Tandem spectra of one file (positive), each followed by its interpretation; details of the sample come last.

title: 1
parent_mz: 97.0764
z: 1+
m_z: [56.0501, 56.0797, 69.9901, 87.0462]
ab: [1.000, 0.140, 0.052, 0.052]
annotation: ["C3H6N+", null, null, null]
ID: Composition C5H9N2+; not identified further. Retention time: 13.2 min.

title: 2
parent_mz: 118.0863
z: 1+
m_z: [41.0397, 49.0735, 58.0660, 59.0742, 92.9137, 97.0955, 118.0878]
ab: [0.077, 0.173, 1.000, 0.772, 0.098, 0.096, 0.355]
annotation: [null, null, "C3H8N+", null, null, null, null]
ID: Composition C5H12NO2+; not identified further. Class: Carboxylic acids and derivatives. Retention time: 13.8 min.

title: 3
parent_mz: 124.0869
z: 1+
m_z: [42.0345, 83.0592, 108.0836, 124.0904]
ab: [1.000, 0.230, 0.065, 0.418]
annotation: ["C2H4N+", null, null, null]
ID: Likely formula C6H9N3 ([M+H]+, ion C6H10N3+). Retention time: 13.9 min.
Candidates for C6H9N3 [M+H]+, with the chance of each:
0.47 3,3'-Iminobispropanenitrile, N#CCCNCCC#N
0.33 2,5-dimethylpyrimidin-4-amine, Cc1ncc(C)c(N)n1
0.20 other

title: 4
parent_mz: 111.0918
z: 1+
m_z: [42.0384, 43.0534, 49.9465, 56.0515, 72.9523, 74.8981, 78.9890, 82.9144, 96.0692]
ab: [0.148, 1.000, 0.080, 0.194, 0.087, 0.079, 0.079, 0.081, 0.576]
annotation: [null, "C3H7+", null, null, null, null, null, null, null]
ID: Composition C6H11N2+; not identified further. Retention time: 13.1 min.

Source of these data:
Species: Mus musculus
Study design: Stool and cecal contents from mice were compared across groups: germ free controls, mice humanized with microbiota from an alcoholic cirrhosis donor, and those also treated with Lactobacillus rhamnosus GG. The study asks how alcohol-associated microbiota and LGG affect gut metabolism.
Method: Q-TOF positive mode, MS/MS, CSH column
Data set: Metabolomics Workbench ST000321 - GNPS - Effects of LGG on current drinkers gut metabolism
Tags: Metabolomics Workbench, ST000321, Metabolomics
Accession: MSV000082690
